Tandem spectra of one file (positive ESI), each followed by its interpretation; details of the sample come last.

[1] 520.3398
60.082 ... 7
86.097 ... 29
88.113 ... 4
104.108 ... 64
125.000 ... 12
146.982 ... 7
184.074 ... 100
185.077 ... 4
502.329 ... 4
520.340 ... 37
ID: Ion C26H51NO7P+, likely [M+H]+ of C26H50NO7P; structure open. Likely class: Glycerophospholipids. Estimated probability 0.96. Retention 214 s.
Fragment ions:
- 520.340 precursor
- 502.329 C26H49NO6P+ (H2O lost)
- 125.000 C2H6O4P+
- 104.108 C5H14NO+
- 88.113 C5H14N+
- 86.097 C5H12N+
- 60.082 C3H10N+

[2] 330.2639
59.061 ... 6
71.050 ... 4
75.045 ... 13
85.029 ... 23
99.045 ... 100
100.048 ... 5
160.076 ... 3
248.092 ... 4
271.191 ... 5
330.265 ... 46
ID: Composition C18H36NO4+; not identified further. Likely class: Fatty Acyls. Estimated probability 1.00. Retention 122 s.
Fragment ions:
- 330.265 precursor
- 271.191 C15H27O4+ (C3H9N lost)
- 99.045 C5H7O2+
- 85.029 C4H5O2+
- 75.045 C3H7O2+
- 71.050 C4H7O+

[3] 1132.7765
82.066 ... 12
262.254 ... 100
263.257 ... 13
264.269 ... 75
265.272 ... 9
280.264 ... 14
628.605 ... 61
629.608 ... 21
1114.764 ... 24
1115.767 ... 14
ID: Ion C60H110NO18+, likely [M+H]+ of C60H109NO18; structure open. Likely class: Sphingolipids. Estimated probability 0.98. Retention 791 s.
Fragment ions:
- 1114.764 C60H108NO17+ (H2O lost)
- 628.605 C42H78NO2+
- 280.264 C18H34NO+
- 264.269 C18H34N+
- 262.254 C18H32N+
- 82.066 C5H8N+
Ranked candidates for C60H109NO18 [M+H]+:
- CCCCCCCCC=CCCCCCCCCCCCCCC(=O)NC(COC1OC(CO)C(OC2OC(CO)C(OC3OC(CO)C(O)C(O)C3O)C(O)C2O)C(O)C1O)C(O)C=CCCC=CCCCCCCCCC (in silico): 13%
- something else: 87%

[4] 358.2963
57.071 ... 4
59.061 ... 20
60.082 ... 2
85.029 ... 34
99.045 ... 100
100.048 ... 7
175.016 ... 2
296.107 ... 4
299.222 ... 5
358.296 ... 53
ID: Composition C20H40NO4+; not identified further. Likely class: Fatty Acyls. Estimated probability 1.00. Retention 151 s.
Fragment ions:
- 358.296 precursor
- 299.222 C17H31O4+ (C3H9N lost)
- 99.045 C5H7O2+
- 85.029 C4H5O2+

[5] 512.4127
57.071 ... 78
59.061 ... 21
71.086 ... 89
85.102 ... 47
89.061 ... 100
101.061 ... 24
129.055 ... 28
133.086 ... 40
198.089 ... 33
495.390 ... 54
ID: Ion C26H58NO8+, likely [M+NH4]+ of C26H54O8; structure open. Estimated probability 0.93. Retention 235 s.
Fragment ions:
- 495.390 C26H55O8+ (NH3 lost)
- 133.086 C6H13O3+
- 129.055 C6H9O3+
- 101.061 C5H9O2+
- 89.061 C4H9O2+
- 85.102 C6H13+
- 71.086 C5H11+
- 57.071 C4H9+
Ranked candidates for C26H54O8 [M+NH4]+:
- Dodecylheptaglycol, CCCCCCCCCCCCOCCOCCOCCOCCOCCOCCOCCO: 53%
- something else: 47%

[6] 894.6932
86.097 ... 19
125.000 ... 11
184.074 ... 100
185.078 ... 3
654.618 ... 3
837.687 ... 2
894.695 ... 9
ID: Lipid: PC 44:4 (C52H96NO8P, [M+H]+). Retention 871 s.
Fragment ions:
- 894.695 precursor
- 125.000 C2H6O4P+
- 86.097 C5H12N+

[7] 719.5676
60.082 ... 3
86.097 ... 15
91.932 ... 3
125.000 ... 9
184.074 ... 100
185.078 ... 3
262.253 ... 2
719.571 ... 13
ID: Ion C39H80N2O7P+, likely [M+H]+ of C39H79N2O7P; structure open. Estimated probability 0.91. Retention 728 s.
Fragment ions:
- 719.571 precursor
- 86.097 C5H12N+

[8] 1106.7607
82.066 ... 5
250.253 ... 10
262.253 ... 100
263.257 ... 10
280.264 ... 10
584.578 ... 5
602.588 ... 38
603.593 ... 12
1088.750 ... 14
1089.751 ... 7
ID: Ion C58H108NO18+, likely [M+H]+ of C58H107NO18; structure open. Estimated probability 0.99. Retention 792 s.
Fragment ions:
- 1088.750 C58H106NO17+ (H2O lost)
- 280.264 C18H34NO+
- 262.253 C18H32N+
- 250.253 C17H32N+
- 82.066 C5H8N+
Ranked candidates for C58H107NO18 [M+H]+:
- CCCCCCCCCC=CCCC=CC(O)C(COC1OC(CO)C(OC2OC(CO)C(OC3OC(CO)C(O)C(O)C3O)C(O)C2O)C(O)C1O)NC(=O)CCCCCCCCCCCCCCCCCCCCC: 44%
- something else: 56%

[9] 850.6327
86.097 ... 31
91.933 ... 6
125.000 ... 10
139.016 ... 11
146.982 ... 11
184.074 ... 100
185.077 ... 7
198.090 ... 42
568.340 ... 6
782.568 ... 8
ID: Ion C49H89NO8P+, likely [M+H]+ of C49H88NO8P; structure open. Estimated probability 0.90. Retention 778 s.
Fragment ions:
- 568.340 C30H51NO7P+
- 198.090 C6H17NO4P+
- 139.016 C3H8O4P+
- 125.000 C2H6O4P+
- 86.097 C5H12N+

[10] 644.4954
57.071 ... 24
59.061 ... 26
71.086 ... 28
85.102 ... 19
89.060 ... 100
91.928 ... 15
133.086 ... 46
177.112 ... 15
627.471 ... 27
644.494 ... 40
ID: Composition C32H70NO11+; not identified further. Likely class: Organooxygen compounds. Estimated probability 1.00. Retention 220 s.
Fragment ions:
- 644.494 precursor
- 627.471 C32H67O11+ (NH3 lost)
- 177.112 C8H17O4+
- 133.086 C6H13O3+
- 89.060 C4H9O2+
- 85.102 C6H13+
- 71.086 C5H11+
- 57.071 C4H9+

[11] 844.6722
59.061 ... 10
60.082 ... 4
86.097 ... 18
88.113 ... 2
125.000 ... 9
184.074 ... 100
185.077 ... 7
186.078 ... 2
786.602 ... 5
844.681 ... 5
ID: Ion C48H95NO8P+, likely [M+H]+ of C48H94NO8P; structure open. Likely class: Glycerophospholipids. Estimated probability 0.96. Retention 875 s.
Fragment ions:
- 844.681 precursor
- 786.602 C44H85NO8P+ (C4H10 lost)
- 125.000 C2H6O4P+
- 86.097 C5H12N+

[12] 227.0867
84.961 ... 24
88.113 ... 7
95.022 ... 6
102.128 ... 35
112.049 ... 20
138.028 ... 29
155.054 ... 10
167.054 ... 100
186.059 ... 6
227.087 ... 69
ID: Ion C5H12N6NaO3+, likely [M+Na]+ of C5H12N6O3; structure open. Estimated probability 0.94. Retention 97 s.
Fragment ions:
- 227.087 precursor
- 167.054 C4H8N4NaO2+ (CH4N2O lost)
- 138.028 C3H5N3NaO2+ (C2H7N3O lost)
- 95.022 C2H4N2NaO+
Ranked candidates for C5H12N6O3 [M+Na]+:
- Dimethylene triurea, NC(=O)NCNC(=O)NCNC(N)=O: 41%
- something else: 59%

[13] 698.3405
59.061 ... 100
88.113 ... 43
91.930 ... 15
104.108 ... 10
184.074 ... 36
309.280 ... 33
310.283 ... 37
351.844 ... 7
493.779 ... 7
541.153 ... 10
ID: Best formula C37H41F2N9O3 as [M+H]+; not identified further. Retention 312 s.
Fragment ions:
- 541.153 C27H19F2N8O3+
- 104.108 C5H14NO+
- 88.113 C5H14N+
- 59.061 C2H7N2+

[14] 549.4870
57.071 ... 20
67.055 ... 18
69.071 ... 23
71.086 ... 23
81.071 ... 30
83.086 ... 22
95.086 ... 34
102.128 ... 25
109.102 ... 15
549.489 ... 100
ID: Composition C35H65O4+; not identified further. Likely class: Glycerolipids. Estimated probability 1.00. Retention 984 s.
Fragment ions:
- 549.489 precursor
- 109.102 C8H13+
- 95.086 C7H11+
- 83.086 C6H11+
- 81.071 C6H9+
- 71.086 C5H11+
- 69.071 C5H9+
- 67.055 C5H7+
- 57.071 C4H9+

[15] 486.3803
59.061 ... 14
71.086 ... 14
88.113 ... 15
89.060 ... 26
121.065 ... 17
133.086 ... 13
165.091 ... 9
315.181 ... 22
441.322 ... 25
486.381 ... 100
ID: Composition C27H52NO6+; not identified further. Estimated probability 0.91. Retention 208 s.
Fragment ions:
- 486.381 precursor
- 441.322 C25H45O6+ (C2H7N lost)
- 315.181 C16H27O6+
- 165.091 C10H13O2+
- 121.065 C8H9O+
- 71.086 C5H11+

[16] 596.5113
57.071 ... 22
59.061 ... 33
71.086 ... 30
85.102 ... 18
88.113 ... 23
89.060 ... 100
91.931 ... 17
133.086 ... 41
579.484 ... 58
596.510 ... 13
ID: Composition C32H70NO8+; not identified further. Likely class: Organooxygen compounds. Estimated probability 0.99. Retention 470 s.
Fragment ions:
- 596.510 precursor
- 579.484 C32H67O8+ (NH3 lost)
- 85.102 C6H13+
- 71.086 C5H11+
- 57.071 C4H9+

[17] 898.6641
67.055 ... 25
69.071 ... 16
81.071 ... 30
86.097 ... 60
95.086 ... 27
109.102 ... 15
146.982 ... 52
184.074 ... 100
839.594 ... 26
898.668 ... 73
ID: Composition C52H94NNaO7P+; not identified further. Likely class: Glycerophospholipids. This ion alone may not settle the call. Estimated probability 0.93. Retention 831 s.
Fragment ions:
- 898.668 precursor
- 839.594 C49H85NaO7P+ (C3H9N lost)
- 146.982 C2H5NaO4P+
- 109.102 C8H13+
- 95.086 C7H11+
- 86.097 C5H12N+
- 81.071 C6H9+
- 69.071 C5H9+
- 67.055 C5H7+

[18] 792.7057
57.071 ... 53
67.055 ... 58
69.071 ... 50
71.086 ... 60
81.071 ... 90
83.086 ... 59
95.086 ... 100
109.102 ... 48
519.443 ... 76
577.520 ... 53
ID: Composition C49H94NO6+; not identified further. Estimated probability 0.99. Retention 953 s.
Fragment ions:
- 577.520 C37H69O4+
- 519.443 C33H59O4+
- 109.102 C8H13+
- 95.086 C7H11+
- 83.086 C6H11+
- 81.071 C6H9+
- 71.086 C5H11+
- 69.071 C5H9+
- 67.055 C5H7+
- 57.071 C4H9+

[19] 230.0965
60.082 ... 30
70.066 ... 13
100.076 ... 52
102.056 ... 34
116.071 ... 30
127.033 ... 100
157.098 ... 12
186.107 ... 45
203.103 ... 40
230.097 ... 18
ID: Composition C9H16N3O2S+; not identified further. Likely class: Carboxylic acids and derivatives. Estimated probability 1.00. Retention 95 s.
Fragment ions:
- 230.097 precursor
- 186.107 C8H16N3S+ (CO2 lost)
- 157.098 C7H13N2O2+ (C2H3NS lost)
- 127.033 C5H7N2S+
- 116.071 C5H10NO2+
- 102.056 C4H8NO2+
- 100.076 C5H10NO+
- 70.066 C4H8N+
- 60.082 C3H10N+

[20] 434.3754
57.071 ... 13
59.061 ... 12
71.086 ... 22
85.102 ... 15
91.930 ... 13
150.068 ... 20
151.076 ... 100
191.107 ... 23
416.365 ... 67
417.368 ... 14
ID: C26H48N3O2+ fits the precursor and fragments; [M+H]+ of C26H47N3O2. Structure not assigned. Retention 527 s.
Fragment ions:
- 416.365 C26H46N3O+ (H2O lost)
- 191.107 C12H15O2+
- 151.076 C9H11O2+
- 150.068 C7H8N3O+
- 85.102 C6H13+
- 71.086 C5H11+
- 59.061 C2H7N2+
- 57.071 C4H9+

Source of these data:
Species: Homo sapiens
Mass spectrometer: Q-Exactive
Study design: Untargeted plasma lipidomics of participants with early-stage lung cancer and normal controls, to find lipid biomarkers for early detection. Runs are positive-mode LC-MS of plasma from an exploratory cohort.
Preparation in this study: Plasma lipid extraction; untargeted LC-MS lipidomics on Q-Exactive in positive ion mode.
Material: plasma
Method: positive mode LC-MS, Q-Exactive
Clinical group: normal control
Dataset: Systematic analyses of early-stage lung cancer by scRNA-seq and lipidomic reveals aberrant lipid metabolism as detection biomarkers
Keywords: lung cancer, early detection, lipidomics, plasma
